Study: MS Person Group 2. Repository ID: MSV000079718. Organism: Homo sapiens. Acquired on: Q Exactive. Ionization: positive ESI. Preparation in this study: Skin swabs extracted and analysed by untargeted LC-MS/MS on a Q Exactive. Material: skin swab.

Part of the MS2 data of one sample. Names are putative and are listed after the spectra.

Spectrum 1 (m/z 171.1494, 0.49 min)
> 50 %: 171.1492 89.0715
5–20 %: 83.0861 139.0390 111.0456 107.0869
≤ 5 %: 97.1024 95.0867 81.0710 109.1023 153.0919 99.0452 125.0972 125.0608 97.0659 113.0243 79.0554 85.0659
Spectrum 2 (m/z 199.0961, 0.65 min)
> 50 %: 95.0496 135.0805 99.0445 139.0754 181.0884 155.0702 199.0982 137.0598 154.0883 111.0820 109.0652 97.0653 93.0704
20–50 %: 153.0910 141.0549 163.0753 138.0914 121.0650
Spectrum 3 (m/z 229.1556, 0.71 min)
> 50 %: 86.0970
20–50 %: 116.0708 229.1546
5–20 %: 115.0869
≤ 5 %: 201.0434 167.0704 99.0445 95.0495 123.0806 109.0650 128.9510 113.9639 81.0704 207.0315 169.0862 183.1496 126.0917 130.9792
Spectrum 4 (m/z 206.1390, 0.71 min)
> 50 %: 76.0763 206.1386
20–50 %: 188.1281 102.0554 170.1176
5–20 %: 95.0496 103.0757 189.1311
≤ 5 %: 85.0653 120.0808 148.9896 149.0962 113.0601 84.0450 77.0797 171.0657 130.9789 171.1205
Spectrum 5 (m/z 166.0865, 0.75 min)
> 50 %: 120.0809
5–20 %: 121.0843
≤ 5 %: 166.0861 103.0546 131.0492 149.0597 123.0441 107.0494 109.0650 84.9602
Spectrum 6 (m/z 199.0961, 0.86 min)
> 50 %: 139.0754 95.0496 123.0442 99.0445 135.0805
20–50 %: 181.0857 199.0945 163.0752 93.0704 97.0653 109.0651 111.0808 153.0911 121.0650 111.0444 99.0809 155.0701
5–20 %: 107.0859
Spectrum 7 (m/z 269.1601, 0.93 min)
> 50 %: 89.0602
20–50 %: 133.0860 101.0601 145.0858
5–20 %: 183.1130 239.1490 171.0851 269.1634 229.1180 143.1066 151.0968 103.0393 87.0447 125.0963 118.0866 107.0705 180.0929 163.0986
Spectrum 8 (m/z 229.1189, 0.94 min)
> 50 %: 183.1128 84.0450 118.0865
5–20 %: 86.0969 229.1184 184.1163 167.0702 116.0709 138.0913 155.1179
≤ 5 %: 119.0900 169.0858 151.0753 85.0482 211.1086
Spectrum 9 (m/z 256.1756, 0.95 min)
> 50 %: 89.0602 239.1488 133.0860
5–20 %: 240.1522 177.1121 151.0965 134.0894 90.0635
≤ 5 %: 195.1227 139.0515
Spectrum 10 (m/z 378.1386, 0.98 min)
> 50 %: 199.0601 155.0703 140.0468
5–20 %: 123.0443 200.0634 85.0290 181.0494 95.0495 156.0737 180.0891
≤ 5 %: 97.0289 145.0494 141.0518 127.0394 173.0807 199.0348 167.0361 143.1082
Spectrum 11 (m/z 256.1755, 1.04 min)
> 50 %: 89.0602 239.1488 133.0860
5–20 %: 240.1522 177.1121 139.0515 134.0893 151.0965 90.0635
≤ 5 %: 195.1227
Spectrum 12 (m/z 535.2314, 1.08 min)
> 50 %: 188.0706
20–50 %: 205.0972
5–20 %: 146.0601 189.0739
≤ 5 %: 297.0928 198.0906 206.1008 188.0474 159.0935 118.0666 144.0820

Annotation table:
1 (171.1494): C9H19N2O+; most likely C9H18N2O as [M+H]+. No structure assigned.
Candidates for C9H18N2O [M+H]+, with the chance of each: 0.25 3-Cyclohexyl-1,1-dimethylurea, CN(C)C(=O)NC1CCCCC1 | 0.05 1-Cyclohexyl-3-ethylurea, CCNC(=O)NC1CCCCC1 | 0.70 something else
Annotated peaks: 81.0710 = C6H9+ loss of C3H10N2O | 83.0861 = C6H11+ loss of C3H8N2O | 89.0715 = C3H9N2O+ loss of C6H10 | 109.1023 = C8H13+ loss of CH6N2O | 171.1492 = precursor
2 (199.0961): Level 4: C10H15O4+.
Annotated peaks: 93.0704 = C7H9+ | 95.0496 = C6H7O+ | 97.0653 = C6H9O+ | 99.0445 = C5H7O2+ | 109.0652 = C7H9O+ loss of C3H6O3 | 121.0650 = C8H9O+ loss of C2H6O3 | 135.0805 = C9H11O+ loss of CH2O2 + H2O | 137.0598 = C8H9O2+ loss of C2H6O2 | 139.0754 = C8H11O2+ loss of C2H4O2 | 141.0549 = C7H9O3+ loss of C3H6O | 153.0910 = C9H13O2+ loss of CH2O2 | 155.0702 = C8H11O3+ loss of C2H4O | 163.0753 = C10H11O2+ loss of 2 H2O | 199.0982 = precursor
3 (229.1556): C11H21N2O3+; most likely C11H20N2O3 as [M+H]+. No structure assigned. Likely class: Carboxylic acids and derivatives.
Candidates for C11H20N2O3 [M+H]+, with the chance of each: 0.09 Leucylproline, CC(C)CC(N)C(=O)N1CCCC1C(=O)O | 0.03 H-Ile-Pro-OH, CCC(C)C(N)C(=O)N1CCCC1C(=O)O | 0.88 something else
Annotated peaks: 86.0970 = C5H12N+ | 95.0495 = C6H7O+ | 99.0445 = C5H7O2+ | 109.0650 = C7H9O+ | 115.0869 = C5H11N2O+ | 116.0708 = C5H10NO2+ | 229.1546 = precursor
4 (206.1390): Tentative: Dexpanthenol (C9H19NO4, [M+H]+), CC(C)(CO)C(O)C(=O)NCCCO, or a close isomer.
Annotated peaks: 76.0763 = C3H10NO+ | 84.0450 = C4H6NO+ | 85.0653 = C5H9O+ | 95.0496 = C6H7O+ | 102.0554 = C4H8NO2+ | 103.0757 = C5H11O2+ | 113.0601 = C6H9O2+ loss of C3H11NO2 | 170.1176 = C9H16NO2+ loss of 2 H2O | 188.1281 = C9H18NO3+ loss of H2O | 206.1386 = precursor
5 (166.0865): Ion formula C9H12NO2+; adduct and structure open. May be an in-source fragment.
Annotated peaks: 120.0809 = C8H10N+ loss of CH2O2 | 166.0861 = precursor
6 (199.0961): Ion formula C10H15O4+; adduct and structure open.
Annotated peaks: 93.0704 = C7H9+ | 95.0496 = C6H7O+ | 97.0653 = C6H9O+ | 99.0445 = C5H7O2+ | 99.0809 = C6H11O+ | 107.0859 = C8H11+ loss of C2H4O4 | 109.0651 = C7H9O+ loss of C3H6O3 | 111.0444 = C6H7O2+ loss of C4H8O2 | 111.0808 = C7H11O+ loss of C3H4O3 | 121.0650 = C8H9O+ loss of C2H6O3 | 123.0442 = C7H7O2+ loss of C3H8O2 | 135.0805 = C9H11O+ loss of CH2O2 + H2O | 139.0754 = C8H11O2+ loss of C2H4O2 | 153.0911 = C9H13O2+ loss of CH2O2 | 155.0701 = C8H11O3+ loss of C2H4O | 163.0752 = C10H11O2+ loss of 2 H2O | 181.0857 = C10H13O3+ loss of H2O | 199.0945 = precursor
7 (269.1601): C11H25O7+; most likely C11H24O7 as [M+H]+. No structure assigned. (p = 0.95).
Annotated peaks: 87.0447 = C4H7O2+ | 89.0602 = C4H9O2+ | 101.0601 = C5H9O2+ | 103.0393 = C4H7O3+ | 107.0705 = C4H11O3+ | 133.0860 = C6H13O3+ | 143.1066 = C8H15O2+ | 145.0858 = C7H13O3+ | 151.0968 = C6H15O4+ | 239.1490 = C10H23O6+ loss of CH2O
8 (229.1189): [M+H]+ of C10H16N2O4. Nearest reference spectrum Pyroglutamylvaline, CC(C)C(NC(=O)C1CCC(=O)N1)C(=O)O; the fit is partial, so an isomer is as likely.
Annotated peaks: 84.0450 = C4H6NO+ | 86.0969 = C5H12N+ | 116.0709 = C5H10NO2+ | 118.0865 = C5H12NO2+ | 138.0913 = C8H12NO+ loss of C2H5NO3 | 155.1179 = C8H15N2O+ loss of C2H2O3 | 183.1128 = C9H15N2O2+ loss of CH2O2 | 211.1086 = C10H15N2O3+ loss of H2O | 229.1184 = precursor
9 (256.1756): Best structure, with high confidence: pentaethylene glycol, OCCOCCOCCOCCOCCO (C10H22O6, [M+NH4]+). (p = 0.91).
Candidates for C10H22O6 [M+NH4]+, with the chance of each: 0.91 pentaethylene glycol, OCCOCCOCCOCCOCCO | 0.09 something else
Annotated peaks: 89.0602 = C4H9O2+ (*CCOCCO) | 133.0860 = C6H13O3+ (*CCOCCOCCO) | 151.0965 = C6H15O4+ (*OCCOCCOCCO) | 177.1121 = C8H17O4+ (*CCOCCOCCOCCO) | 195.1227 = C8H19O5+ (*OCCOCCOCCOCCO) | 239.1488 = C10H23O6+ loss of NH3
10 (378.1386): [M+NH4]+ of C15H20O10: Glucosyringic acid, COc1cc(C(=O)O)cc(OC)c1OC1OC(CO)C(O)C(O)C1O, or an isomer much like it. (p = 0.94).
Candidates for C15H20O10 [M+NH4]+, with the chance of each: 0.40 Glucosyringic acid, COc1cc(C(=O)O)cc(OC)c1OC1OC(CO)C(O)C(O)C1O | 0.12 Benzoic acid + 1O, 2MeO, O-Hex, COc1cc(C(=O)OC2OC(CO)C(O)C(O)C2O)cc(OC)c1O | 0.48 something else
Annotated peaks: 85.0290 = C4H5O2+ | 95.0495 = C6H7O+ | 97.0289 = C5H5O2+ | 123.0443 = C7H7O2+ | 140.0468 = C7H8O3+• | 145.0494 = C6H9O4+ | 155.0703 = C8H11O3+ | 181.0494 = C9H9O4+ | 199.0601 = C9H11O5+
11 (256.1755): Best structure, with high confidence: pentaethylene glycol, OCCOCCOCCOCCOCCO (C10H22O6, [M+NH4]+). Likely class: Organooxygen compounds. (p = 0.91).
Candidates for C10H22O6 [M+NH4]+, with the chance of each: 0.91 pentaethylene glycol, OCCOCCOCCOCCOCCO | 0.09 something else
Annotated peaks: 89.0602 = C4H9O2+ (*CCOCCO) | 133.0860 = C6H13O3+ (*CCOCCOCCO) | 151.0965 = C6H15O4+ (*OCCOCCOCCO) | 177.1121 = C8H17O4+ (*CCOCCOCCOCCO) | 195.1227 = C8H19O5+ (*OCCOCCOCCOCCO) | 239.1488 = C10H23O6+ loss of NH3
12 (535.2314): Unknown.
